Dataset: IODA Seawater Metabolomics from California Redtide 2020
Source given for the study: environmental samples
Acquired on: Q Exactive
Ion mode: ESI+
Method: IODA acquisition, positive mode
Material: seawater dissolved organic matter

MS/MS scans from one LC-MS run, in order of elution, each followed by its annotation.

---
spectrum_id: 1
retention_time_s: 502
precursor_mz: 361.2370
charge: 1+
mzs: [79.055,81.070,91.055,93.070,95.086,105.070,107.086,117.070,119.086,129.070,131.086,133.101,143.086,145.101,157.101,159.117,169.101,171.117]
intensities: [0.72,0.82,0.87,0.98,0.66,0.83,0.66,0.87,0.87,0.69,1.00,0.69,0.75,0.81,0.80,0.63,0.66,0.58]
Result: Ion formula C22H33O4+; adduct and structure open. (p = 1.00).
Peaks:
79.055 C6H7+
81.070 C6H9+
91.055 C7H7+
93.070 C7H9+
95.086 C7H11+
105.070 C8H9+
107.086 C8H11+
117.070 C9H9+
119.086 C9H11+
129.070 C10H9+
143.086 C11H11+
157.101 C12H13+
159.117 C12H15+
169.101 C13H13+
171.117 C13H15+

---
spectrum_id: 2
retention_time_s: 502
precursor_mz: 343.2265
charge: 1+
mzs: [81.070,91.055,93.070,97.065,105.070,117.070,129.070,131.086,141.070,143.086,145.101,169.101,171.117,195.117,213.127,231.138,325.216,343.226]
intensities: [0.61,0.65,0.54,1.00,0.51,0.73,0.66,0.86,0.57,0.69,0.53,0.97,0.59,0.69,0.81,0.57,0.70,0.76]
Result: Ion formula C22H31O3+; adduct and structure open. (p = 1.00).
Peaks:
81.070 C6H9+
91.055 C7H7+
93.070 C7H9+
97.065 C6H9O+
105.070 C8H9+
117.070 C9H9+
129.070 C10H9+
141.070 C11H9+
143.086 C11H11+
169.101 C13H13+
171.117 C13H15+
195.117 C15H15+
213.127 C15H17O+
231.138 C15H19O2+
325.216 C22H29O2+ (loss of H2O)
343.226 C22H31O3+ (precursor)

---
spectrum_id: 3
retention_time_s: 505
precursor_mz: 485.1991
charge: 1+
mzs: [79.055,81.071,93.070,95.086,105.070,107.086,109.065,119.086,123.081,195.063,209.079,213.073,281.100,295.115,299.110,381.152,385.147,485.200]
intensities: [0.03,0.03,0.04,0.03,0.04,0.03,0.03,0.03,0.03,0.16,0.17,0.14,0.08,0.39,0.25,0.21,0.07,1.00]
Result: Likely formula C21H34O11 ([M+Na]+, ion C21H34NaO11+). Class: Carboxylic acids and derivatives. (p = 0.95).
Peaks:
79.055 C6H7+
81.071 C6H9+
93.070 C7H9+
95.086 C7H11+
105.070 C8H9+
107.086 C8H11+
109.065 C7H9O+
119.086 C9H11+
195.063 C8H12NaO4+
209.079 C9H14NaO4+
213.073 C8H14NaO5+
281.100 C12H18NaO6+
295.115 C13H20NaO6+
299.110 C12H20NaO7+
381.152 C17H26NaO8+
385.147 C16H26NaO9+
485.200 C21H34NaO11+ (precursor)
Chance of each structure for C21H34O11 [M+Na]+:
COC(=O)CC(C)OC(=O)CC(C)OC(=O)CC(C)OC(=O)CC(C)OC(=O)CC(C)O (in silico): 0.23
not listed: 0.77

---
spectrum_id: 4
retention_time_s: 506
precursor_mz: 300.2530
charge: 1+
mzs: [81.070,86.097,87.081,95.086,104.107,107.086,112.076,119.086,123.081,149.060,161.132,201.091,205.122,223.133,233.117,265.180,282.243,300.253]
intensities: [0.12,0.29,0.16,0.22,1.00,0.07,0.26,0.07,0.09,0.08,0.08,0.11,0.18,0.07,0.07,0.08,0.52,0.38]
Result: Likely formula C17H33NO3 ([M+H]+, ion C17H34NO3+). (p = 0.89).
Peaks:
81.070 C6H9+
86.097 C5H12N+
87.081 C5H11O+
95.086 C7H11+
104.107 C5H14NO+
107.086 C8H11+
112.076 C6H10NO+
119.086 C9H11+
161.132 C12H17+
282.243 C17H32NO2+ (loss of H2O)
300.253 C17H34NO3+ (precursor)

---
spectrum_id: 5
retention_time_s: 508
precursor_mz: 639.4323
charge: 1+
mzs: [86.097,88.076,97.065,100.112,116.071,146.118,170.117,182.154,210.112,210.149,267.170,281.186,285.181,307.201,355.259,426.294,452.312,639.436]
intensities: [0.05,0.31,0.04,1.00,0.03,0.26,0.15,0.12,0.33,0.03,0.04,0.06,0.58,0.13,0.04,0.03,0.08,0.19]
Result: Likely formula C33H58N4O8 ([M+H]+, ion C33H59N4O8+). Class: Peptidomimetics. (p = 0.91).
Peaks:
86.097 C5H12N+
88.076 C4H10NO+
97.065 C6H9O+
100.112 C6H14N+
146.118 C7H16NO2+
170.117 C9H16NO2+
182.154 C11H20NO+
210.112 C11H16NO3+
267.170 C14H23N2O3+
281.186 C15H25N2O3+
285.181 C14H25N2O4+
307.201 C17H27N2O3+
452.312 C24H42N3O5+
639.436 C33H59N4O8+ (precursor)

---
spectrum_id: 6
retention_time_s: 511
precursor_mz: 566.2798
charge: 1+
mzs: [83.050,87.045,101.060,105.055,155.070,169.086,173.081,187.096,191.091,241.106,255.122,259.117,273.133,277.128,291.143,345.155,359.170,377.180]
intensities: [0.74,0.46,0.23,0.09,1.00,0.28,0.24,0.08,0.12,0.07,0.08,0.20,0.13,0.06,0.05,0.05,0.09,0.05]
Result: Likely formula C25H40O13 ([M+NH4]+, ion C25H44NO13+). (p = 0.99).
Peaks:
83.050 C5H7O+
87.045 C4H7O2+
101.060 C5H9O2+
105.055 C4H9O3+
155.070 C8H11O3+
169.086 C9H13O3+
173.081 C8H13O4+
187.096 C9H15O4+
191.091 C8H15O5+
241.106 C12H17O5+
255.122 C13H19O5+
259.117 C12H19O6+
273.133 C13H21O6+
277.128 C12H21O7+
291.143 C13H23O7+
345.155 C16H25O8+
359.170 C17H27O8+
377.180 C17H29O9+

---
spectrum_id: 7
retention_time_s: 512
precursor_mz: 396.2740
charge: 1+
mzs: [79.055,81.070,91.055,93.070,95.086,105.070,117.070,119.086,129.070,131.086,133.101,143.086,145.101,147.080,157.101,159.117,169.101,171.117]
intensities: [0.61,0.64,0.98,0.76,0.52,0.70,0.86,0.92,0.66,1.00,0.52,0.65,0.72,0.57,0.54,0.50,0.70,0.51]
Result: Ion formula C22H38NO5+; adduct and structure open. (p = 1.00).
Peaks:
79.055 C6H7+
81.070 C6H9+
91.055 C7H7+
93.070 C7H9+
95.086 C7H11+
105.070 C8H9+
117.070 C9H9+
119.086 C9H11+
129.070 C10H9+
143.086 C11H11+
147.080 C10H11O+
157.101 C12H13+
159.117 C12H15+
169.101 C13H13+
171.117 C13H15+

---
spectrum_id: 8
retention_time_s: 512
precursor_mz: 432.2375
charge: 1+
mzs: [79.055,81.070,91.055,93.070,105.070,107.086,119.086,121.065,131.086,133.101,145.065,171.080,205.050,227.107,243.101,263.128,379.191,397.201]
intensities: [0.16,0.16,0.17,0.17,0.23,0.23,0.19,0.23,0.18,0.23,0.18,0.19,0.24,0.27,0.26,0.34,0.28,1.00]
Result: Likely formula C24H30O6 ([M+NH4]+, ion C24H34NO6+). (p = 0.93).
Peaks:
79.055 C6H7+
81.070 C6H9+
91.055 C7H7+
93.070 C7H9+
105.070 C8H9+
107.086 C8H11+
119.086 C9H11+
121.065 C8H9O+
145.065 C10H9O+
171.080 C12H11O+
205.050 C11H9O4+
227.107 C15H15O2+
243.101 C15H15O3+
263.128 C15H19O4+
379.191 C24H27O4+ (loss of 2 H2O + NH3)
397.201 C24H29O5+ (loss of H2O + NH3)

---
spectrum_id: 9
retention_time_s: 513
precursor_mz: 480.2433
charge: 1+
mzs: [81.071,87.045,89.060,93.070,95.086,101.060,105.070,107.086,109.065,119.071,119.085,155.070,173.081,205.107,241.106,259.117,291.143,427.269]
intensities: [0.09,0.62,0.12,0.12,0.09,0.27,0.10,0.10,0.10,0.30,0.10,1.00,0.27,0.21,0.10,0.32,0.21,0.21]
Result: Likely formula C21H34O11 ([M+NH4]+, ion C21H38NO11+). (p = 0.93).
Peaks:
81.071 C6H9+
87.045 C4H7O2+
89.060 C4H9O2+
93.070 C7H9+
95.086 C7H11+
101.060 C5H9O2+
105.070 C8H9+
107.086 C8H11+
109.065 C7H9O+
119.071 C5H11O3+
119.085 C9H11+
155.070 C8H11O3+
173.081 C8H13O4+
205.107 C9H17O5+
241.106 C12H17O5+
259.117 C12H19O6+
291.143 C13H23O7+

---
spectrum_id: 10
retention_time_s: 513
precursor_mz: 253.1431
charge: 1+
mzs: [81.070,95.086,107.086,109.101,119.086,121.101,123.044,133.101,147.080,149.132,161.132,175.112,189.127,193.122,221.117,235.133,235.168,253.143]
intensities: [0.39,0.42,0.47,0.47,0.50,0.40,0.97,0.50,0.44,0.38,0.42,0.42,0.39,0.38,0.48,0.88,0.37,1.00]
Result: Ion formula C14H21O4+; adduct and structure open. (p = 1.00).
Peaks:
81.070 C6H9+
95.086 C7H11+
107.086 C8H11+
109.101 C8H13+
119.086 C9H11+
123.044 C7H7O2+
147.080 C10H11O+
149.132 C11H17+
161.132 C12H17+ (loss of C2H4O4)
175.112 C12H15O+ (loss of C2H6O3)
189.127 C13H17O+ (loss of CH2O2 + H2O)
193.122 C12H17O2+ (loss of C2H4O2)
221.117 C13H17O3+ (loss of CH4O)
235.133 C14H19O3+ (loss of H2O)
253.143 C14H21O4+ (precursor)

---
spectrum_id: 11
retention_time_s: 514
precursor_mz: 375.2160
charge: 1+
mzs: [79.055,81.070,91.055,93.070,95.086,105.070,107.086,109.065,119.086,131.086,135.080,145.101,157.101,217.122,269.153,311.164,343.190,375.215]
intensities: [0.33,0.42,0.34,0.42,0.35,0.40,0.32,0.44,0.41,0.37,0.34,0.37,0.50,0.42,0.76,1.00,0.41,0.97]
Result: Ion formula C22H31O5+; adduct and structure open. (p = 1.00).
Peaks:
79.055 C6H7+
81.070 C6H9+
91.055 C7H7+
93.070 C7H9+
95.086 C7H11+
105.070 C8H9+
107.086 C8H11+
109.065 C7H9O+
119.086 C9H11+
157.101 C12H13+
217.122 C14H17O2+
269.153 C18H21O2+
311.164 C20H23O3+ (loss of C2H8O2)
343.190 C21H27O4+ (loss of CH4O)
375.215 C22H31O5+ (precursor)

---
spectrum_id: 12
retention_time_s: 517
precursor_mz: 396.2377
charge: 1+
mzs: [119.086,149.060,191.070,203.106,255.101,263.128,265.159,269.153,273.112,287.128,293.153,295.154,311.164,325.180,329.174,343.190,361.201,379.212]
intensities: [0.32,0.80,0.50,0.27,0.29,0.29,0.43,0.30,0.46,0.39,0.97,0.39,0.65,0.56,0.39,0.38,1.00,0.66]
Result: Likely formula C21H30O6 ([M+NH4]+, ion C21H34NO6+). (p = 0.98).
Peaks:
119.086 C9H11+
149.060 C9H9O2+
191.070 C11H11O3+
203.106 C13H15O2+
263.128 C15H19O4+
265.159 C19H21O+
269.153 C18H21O2+
293.153 C20H21O2+
295.154 C16H23O5+
311.164 C20H23O3+ (loss of CH11NO3)
325.180 C21H25O3+ (loss of H9NO3)
329.174 C20H25O4+ (loss of CH9NO2)
343.190 C21H27O4+ (loss of 2 H2O + NH3)
361.201 C21H29O5+ (loss of H2O + NH3)
379.212 C21H31O6+ (loss of NH3)
